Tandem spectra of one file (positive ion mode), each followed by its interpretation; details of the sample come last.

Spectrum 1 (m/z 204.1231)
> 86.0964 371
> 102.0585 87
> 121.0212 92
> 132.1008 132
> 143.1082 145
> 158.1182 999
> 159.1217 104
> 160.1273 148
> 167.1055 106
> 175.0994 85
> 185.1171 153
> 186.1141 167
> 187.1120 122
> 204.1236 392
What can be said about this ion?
The ion is C9H18NO4+. Likely class: Carboxylic acids and derivatives. Estimated probability 0.99. RT = 2.7 min.
Peak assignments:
204.1236 = C9H18NO4+ (precursor)
186.1141 = C9H16NO3+
158.1182 = C8H16NO2+
143.1082 = C8H15O2+
132.1008 = C6H14NO2+
86.0964 = C5H12N+

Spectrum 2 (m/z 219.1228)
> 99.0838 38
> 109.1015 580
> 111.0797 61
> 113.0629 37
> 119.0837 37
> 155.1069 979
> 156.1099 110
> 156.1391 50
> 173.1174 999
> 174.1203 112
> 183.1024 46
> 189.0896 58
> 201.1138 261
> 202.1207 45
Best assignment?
Likely formula C10H18O5 ([M+H]+, ion C10H19O5+). Estimated probability 0.94. RT = 2.9 min.
Peak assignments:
201.1138 = C10H17O4+
183.1024 = C10H15O3+
173.1174 = C9H17O3+
155.1069 = C9H15O2+
111.0797 = C7H11O+
109.1015 = C8H13+
Chance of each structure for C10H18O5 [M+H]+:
2-Hydroxydecanedioic acid, O=C(O)CCCCCCCC(O)C(=O)O 0.29
something else 0.71

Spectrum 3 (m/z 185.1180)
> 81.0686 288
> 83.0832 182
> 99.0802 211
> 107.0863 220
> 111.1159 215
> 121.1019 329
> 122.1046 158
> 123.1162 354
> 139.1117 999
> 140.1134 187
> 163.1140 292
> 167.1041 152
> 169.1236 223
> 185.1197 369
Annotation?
The ion is C10H17O3+. Estimated probability 1.00. RT = 3.6 min.
Peak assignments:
139.1117 = C9H15O+
123.1162 = C9H15+
121.1019 = C9H13+
111.1159 = C8H15+
107.0863 = C8H11+
99.0802 = C6H11O+
81.0686 = C6H9+

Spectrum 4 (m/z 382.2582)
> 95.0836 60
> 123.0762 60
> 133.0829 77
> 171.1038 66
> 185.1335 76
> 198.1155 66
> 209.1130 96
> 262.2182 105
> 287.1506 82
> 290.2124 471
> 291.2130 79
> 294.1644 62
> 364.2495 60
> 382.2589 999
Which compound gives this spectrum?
No confident match or formula. RT = 3.7 min

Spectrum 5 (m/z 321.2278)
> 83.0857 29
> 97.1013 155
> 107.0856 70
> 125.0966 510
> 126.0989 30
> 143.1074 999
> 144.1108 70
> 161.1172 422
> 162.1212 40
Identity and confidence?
The ion is C16H33O6+. Estimated probability 0.99. RT = 2.8 min.
Peak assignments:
161.1172 = C8H17O3+
143.1074 = C8H15O2+
125.0966 = C8H13O+
107.0856 = C8H11+
97.1013 = C7H13+

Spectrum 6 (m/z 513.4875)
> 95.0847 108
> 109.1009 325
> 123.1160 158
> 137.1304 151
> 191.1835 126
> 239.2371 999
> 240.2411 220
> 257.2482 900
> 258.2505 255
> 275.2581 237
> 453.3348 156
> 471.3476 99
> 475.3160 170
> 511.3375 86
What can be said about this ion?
The ion is C32H65O4+. Estimated probability 0.96. RT = 7.7 min.
Peak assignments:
275.2581 = C16H35O3+
257.2482 = C16H33O2+
239.2371 = C16H31O+
123.1160 = C9H15+
109.1009 = C8H13+
95.0847 = C7H11+

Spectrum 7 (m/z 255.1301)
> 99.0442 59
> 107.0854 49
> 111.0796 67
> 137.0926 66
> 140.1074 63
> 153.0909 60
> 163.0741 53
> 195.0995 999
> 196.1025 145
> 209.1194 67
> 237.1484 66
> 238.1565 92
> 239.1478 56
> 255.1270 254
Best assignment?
Not annotated. RT = 2.6 min

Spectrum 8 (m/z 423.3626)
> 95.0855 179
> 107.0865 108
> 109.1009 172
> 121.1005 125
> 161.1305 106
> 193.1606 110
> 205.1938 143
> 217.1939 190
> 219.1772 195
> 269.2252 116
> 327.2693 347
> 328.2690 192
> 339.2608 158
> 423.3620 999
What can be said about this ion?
The ion is C30H47O+. Estimated probability 0.97. RT = 8.5 min.
Peak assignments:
423.3620 = C30H47O+ (precursor)
327.2693 = C23H35O+
269.2252 = C20H29+
217.1939 = C16H25+
205.1938 = C15H25+
193.1606 = C13H21O+
121.1005 = C9H13+
109.1009 = C8H13+
107.0865 = C8H11+
95.0855 = C7H11+

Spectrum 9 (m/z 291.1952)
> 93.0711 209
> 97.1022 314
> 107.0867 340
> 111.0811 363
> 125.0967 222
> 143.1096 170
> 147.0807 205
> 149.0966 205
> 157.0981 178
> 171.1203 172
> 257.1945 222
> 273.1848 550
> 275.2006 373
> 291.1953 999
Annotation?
Tentative composition C18H27O3+. Estimated probability 0.57. RT = 4.8 min.
Peak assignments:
291.1953 = C18H27O3+ (precursor)
273.1848 = C18H25O2+
149.0966 = C10H13O+
147.0807 = C10H11O+
125.0967 = C8H13O+
111.0811 = C7H11O+
107.0867 = C8H11+
97.1022 = C7H13+
93.0711 = C7H9+

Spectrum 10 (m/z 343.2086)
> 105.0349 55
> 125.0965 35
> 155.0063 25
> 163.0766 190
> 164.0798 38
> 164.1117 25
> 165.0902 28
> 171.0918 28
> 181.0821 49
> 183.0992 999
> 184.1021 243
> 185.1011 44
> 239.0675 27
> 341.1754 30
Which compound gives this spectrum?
The ion is C16H32NaO6+. Estimated probability 0.97. RT = 1.6 min.
Peak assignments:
183.0992 = C8H16NaO3+
181.0821 = C8H14NaO3+
163.0766 = C10H11O2+
105.0349 = C7H5O+

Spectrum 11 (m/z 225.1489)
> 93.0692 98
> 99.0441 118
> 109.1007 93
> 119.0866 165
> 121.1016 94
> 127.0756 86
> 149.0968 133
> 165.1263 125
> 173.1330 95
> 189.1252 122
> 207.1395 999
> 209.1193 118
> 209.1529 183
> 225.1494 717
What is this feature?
Likely formula C13H20O3 ([M+H]+, ion C13H21O3+). Estimated probability 0.91. RT = 3.2 min.
Peak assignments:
225.1494 = C13H21O3+ (precursor)
209.1193 = C12H17O3+
207.1395 = C13H19O2+
165.1263 = C11H17O+
149.0968 = C10H13O+
127.0756 = C7H11O2+
121.1016 = C9H13+
119.0866 = C9H11+
109.1007 = C8H13+
99.0441 = C5H7O2+
93.0692 = C7H9+

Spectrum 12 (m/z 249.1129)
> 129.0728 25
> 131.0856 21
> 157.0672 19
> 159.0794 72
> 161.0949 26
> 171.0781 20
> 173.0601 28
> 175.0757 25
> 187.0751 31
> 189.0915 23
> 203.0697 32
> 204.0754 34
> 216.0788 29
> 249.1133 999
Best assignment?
The ion is C14H17O4+. Estimated probability 0.99. RT = 2.9 min.
Peak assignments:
249.1133 = C14H17O4+ (precursor)
203.0697 = C12H11O3+
189.0915 = C12H13O2+
187.0751 = C12H11O2+
175.0757 = C11H11O2+
173.0601 = C11H9O2+
161.0949 = C11H13O+
159.0794 = C11H11O+
131.0856 = C10H11+

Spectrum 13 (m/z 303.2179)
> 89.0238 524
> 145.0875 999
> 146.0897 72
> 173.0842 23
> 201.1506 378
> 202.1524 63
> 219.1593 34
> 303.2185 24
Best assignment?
Likely formula C16H30O5 ([M+H]+, ion C16H31O5+). Estimated probability 0.99. RT = 6.8 min.
Peak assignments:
303.2185 = C16H31O5+ (precursor)
201.1506 = C11H21O3+
145.0875 = C7H13O3+
89.0238 = C3H5O3+
Chance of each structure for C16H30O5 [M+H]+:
dibutyl 2-butoxybutanedioate, CCCCOC(=O)CC(OCCCC)C(=O)OCCCC 0.50
bis(2-methylpropyl) 2-(2-methylpropoxy)butanedioate, CC(C)COC(=O)CC(OCC(C)C)C(=O)OCC(C)C 0.15
something else 0.35

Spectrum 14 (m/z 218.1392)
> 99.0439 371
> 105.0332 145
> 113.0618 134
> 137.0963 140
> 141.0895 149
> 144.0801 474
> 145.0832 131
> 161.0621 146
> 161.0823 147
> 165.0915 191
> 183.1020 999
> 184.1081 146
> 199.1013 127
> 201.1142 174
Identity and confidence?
The ion is C10H20NO4+. Estimated probability 0.99. RT = 2.2 min.
Peak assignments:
201.1142 = C10H17O4+
183.1020 = C10H15O3+
165.0915 = C10H13O2+
161.0823 = C7H13O4+
137.0963 = C9H13O+
105.0332 = C7H5O+
99.0439 = C5H7O2+

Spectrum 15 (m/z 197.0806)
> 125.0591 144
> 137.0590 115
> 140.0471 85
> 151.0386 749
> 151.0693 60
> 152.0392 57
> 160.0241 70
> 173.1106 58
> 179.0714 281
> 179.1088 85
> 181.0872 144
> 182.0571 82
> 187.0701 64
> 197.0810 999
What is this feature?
The ion is C10H13O4+. Estimated probability 0.96. RT = 2.3 min.
Peak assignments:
197.0810 = C10H13O4+ (precursor)
179.0714 = C10H11O3+
151.0386 = C8H7O3+
137.0590 = C8H9O2+
125.0591 = C7H9O2+

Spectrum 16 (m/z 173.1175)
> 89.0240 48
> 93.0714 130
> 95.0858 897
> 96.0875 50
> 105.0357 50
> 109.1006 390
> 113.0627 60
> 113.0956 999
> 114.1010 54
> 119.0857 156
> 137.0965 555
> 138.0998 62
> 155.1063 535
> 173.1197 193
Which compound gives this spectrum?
Likely formula C9H16O3 ([M+H]+, ion C9H17O3+). Estimated probability 0.92. RT = 3.7 min.
Peak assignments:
155.1063 = C9H15O2+
137.0965 = C9H13O+
119.0857 = C9H11+
113.0956 = C7H13O+
109.1006 = C8H13+
95.0858 = C7H11+
93.0714 = C7H9+
89.0240 = C3H5O3+

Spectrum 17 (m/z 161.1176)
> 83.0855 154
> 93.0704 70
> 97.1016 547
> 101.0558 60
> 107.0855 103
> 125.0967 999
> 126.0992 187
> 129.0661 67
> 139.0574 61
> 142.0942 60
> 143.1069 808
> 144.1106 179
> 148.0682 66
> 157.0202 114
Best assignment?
Likely formula C8H16O3 ([M+H]+, ion C8H17O3+). Estimated probability 0.95. RT = 2.8 min.
Peak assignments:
143.1069 = C8H15O2+
125.0967 = C8H13O+
107.0855 = C8H11+
97.1016 = C7H13+
93.0704 = C7H9+
83.0855 = C6H11+
Chance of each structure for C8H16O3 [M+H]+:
3-Hydroxyoctanoic acid, CCCCCC(O)CC(=O)O 0.26
8-Hydroxyoctanoic acid, O=C(O)CCCCCCCO 0.18
7-Hydroxyoctanoic acid, CC(O)CCCCCC(=O)O 0.10
something else 0.46

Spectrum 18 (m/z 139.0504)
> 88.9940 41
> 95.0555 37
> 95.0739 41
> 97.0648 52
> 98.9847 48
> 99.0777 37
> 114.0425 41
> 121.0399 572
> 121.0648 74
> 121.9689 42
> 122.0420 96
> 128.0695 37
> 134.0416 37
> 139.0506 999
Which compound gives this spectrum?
Likely formula C6H6N2O2 ([M+H]+, ion C6H7N2O2+). Estimated probability 0.90. RT = 0.8 min.
Peak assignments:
139.0506 = C6H7N2O2+ (precursor)
121.0399 = C6H5N2O+
Chance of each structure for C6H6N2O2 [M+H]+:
Urocanic acid, O=C(O)C=Cc1cnc[nH]1 0.32
2-aminonicotinic acid, Nc1ncccc1C(=O)O 0.04
something else 0.64

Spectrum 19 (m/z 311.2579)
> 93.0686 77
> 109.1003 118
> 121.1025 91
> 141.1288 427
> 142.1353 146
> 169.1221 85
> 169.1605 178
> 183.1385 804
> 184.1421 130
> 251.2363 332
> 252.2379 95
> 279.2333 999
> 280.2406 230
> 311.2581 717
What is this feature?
The ion is C19H35O3+. Estimated probability 1.00. RT = 7.4 min.
Peak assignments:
311.2581 = C19H35O3+ (precursor)
279.2333 = C18H31O2+
251.2363 = C17H31O+
183.1385 = C11H19O2+
169.1221 = C10H17O2+
141.1288 = C9H17O+
121.1025 = C9H13+
109.1003 = C8H13+
93.0686 = C7H9+

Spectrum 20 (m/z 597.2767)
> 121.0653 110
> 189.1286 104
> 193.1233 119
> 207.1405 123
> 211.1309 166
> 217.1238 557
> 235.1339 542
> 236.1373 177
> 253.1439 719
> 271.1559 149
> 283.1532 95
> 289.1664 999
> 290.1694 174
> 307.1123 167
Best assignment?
Likely formula C26H44O15 ([M+H]+, ion C26H45O15+). Estimated probability 0.91. RT = 2.9 min.
Peak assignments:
307.1123 = C23H15O+
289.1664 = C14H25O6+
283.1532 = C15H23O5+
271.1559 = C14H23O5+
253.1439 = C14H21O4+
235.1339 = C14H19O3+
217.1238 = C14H17O2+
193.1233 = C12H17O2+
189.1286 = C13H17O+
121.0653 = C8H9O+

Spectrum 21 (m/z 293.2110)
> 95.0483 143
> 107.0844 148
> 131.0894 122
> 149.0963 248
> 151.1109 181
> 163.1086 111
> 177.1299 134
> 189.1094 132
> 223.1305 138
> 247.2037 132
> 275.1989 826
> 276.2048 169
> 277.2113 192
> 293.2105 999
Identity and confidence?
The ion is C18H29O3+. Estimated probability 0.97. RT = 5.1 min.
Peak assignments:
293.2105 = C18H29O3+ (precursor)
275.1989 = C18H27O2+
247.2037 = C17H27O+
151.1109 = C10H15O+
149.0963 = C10H13O+
107.0844 = C8H11+
95.0483 = C6H7O+

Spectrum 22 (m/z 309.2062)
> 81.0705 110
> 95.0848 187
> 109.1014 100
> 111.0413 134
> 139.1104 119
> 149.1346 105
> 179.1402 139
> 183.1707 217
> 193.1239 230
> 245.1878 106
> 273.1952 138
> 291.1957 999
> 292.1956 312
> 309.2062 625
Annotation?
The ion is C18H29O4+. Estimated probability 0.90. RT = 5.3 min.
Peak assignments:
309.2062 = C18H29O4+ (precursor)
291.1957 = C18H27O3+
193.1239 = C12H17O2+
139.1104 = C9H15O+
109.1014 = C8H13+
95.0848 = C7H11+
81.0705 = C6H9+

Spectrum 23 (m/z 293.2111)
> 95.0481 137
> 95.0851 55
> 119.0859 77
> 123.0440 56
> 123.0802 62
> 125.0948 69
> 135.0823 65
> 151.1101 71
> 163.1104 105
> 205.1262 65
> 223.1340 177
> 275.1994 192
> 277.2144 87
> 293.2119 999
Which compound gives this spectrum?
The ion is C18H29O3+. Estimated probability 0.97. RT = 5.7 min.
Peak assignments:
293.2119 = C18H29O3+ (precursor)
275.1994 = C18H27O2+
223.1340 = C13H19O3+
163.1104 = C11H15O+
125.0948 = C8H13O+
123.0802 = C8H11O+
123.0440 = C7H7O2+
119.0859 = C9H11+
95.0851 = C7H11+
95.0481 = C6H7O+

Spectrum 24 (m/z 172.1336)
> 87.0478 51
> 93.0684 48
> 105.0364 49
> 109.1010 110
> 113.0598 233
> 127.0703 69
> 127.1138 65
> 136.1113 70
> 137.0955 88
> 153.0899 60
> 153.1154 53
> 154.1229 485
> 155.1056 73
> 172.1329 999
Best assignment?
The ion is C9H18NO2+. May be an in-source fragment. Estimated probability 1.00. RT = 2.6 min.
Peak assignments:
172.1329 = C9H18NO2+ (precursor)
155.1056 = C9H15O2+
154.1229 = C9H16NO+
137.0955 = C9H13O+
136.1113 = C9H14N+
113.0598 = C6H9O2+
109.1010 = C8H13+
93.0684 = C7H9+

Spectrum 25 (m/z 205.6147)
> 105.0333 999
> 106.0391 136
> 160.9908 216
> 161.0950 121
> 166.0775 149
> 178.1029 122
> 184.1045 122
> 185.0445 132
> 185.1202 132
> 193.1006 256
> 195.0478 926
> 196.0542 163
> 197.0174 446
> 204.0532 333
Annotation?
Unknown. RT = 5.5 min

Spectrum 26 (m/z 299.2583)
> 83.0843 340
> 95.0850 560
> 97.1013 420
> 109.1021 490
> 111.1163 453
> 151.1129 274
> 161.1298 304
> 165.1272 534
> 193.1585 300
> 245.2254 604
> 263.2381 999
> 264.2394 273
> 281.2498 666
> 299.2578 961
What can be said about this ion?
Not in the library, but it fragments like FA 18:2 offset by +18.0106 = +H2O. That gives C18H35O3+. Treat the relationship as a lead only. RT = 6.9 min.
Peak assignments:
299.2578 = C18H35O3+ (precursor)
281.2498 = C18H33O2+
263.2381 = C18H31O+
245.2254 = C18H29+
151.1129 = C10H15O+
111.1163 = C8H15+
109.1021 = C8H13+
97.1013 = C7H13+
95.0850 = C7H11+
83.0843 = C6H11+

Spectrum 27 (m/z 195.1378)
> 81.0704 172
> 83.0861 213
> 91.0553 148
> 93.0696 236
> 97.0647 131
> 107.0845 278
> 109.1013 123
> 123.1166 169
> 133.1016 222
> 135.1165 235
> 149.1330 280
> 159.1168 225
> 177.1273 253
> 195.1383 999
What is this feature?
The ion is C12H19O2+. Estimated probability 1.00. RT = 4.2 min.
Peak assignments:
195.1383 = C12H19O2+ (precursor)
177.1273 = C12H17O+
159.1168 = C12H15+
149.1330 = C11H17+
135.1165 = C10H15+
133.1016 = C10H13+
123.1166 = C9H15+
109.1013 = C8H13+
107.0845 = C8H11+
97.0647 = C6H9O+
93.0696 = C7H9+
91.0553 = C7H7+
83.0861 = C6H11+
81.0704 = C6H9+

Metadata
Organism or sample type: Homo sapiens
Mass spectrometer: maXis (Bruker Daltonics maXis series)
Study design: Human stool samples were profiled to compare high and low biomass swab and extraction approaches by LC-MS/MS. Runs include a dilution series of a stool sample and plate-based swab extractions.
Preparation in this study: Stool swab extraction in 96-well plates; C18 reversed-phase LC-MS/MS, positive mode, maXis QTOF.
Run details: material: human stool
Project: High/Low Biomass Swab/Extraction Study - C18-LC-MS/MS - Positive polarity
Keywords: HighBiomass, LowBiomass
Repository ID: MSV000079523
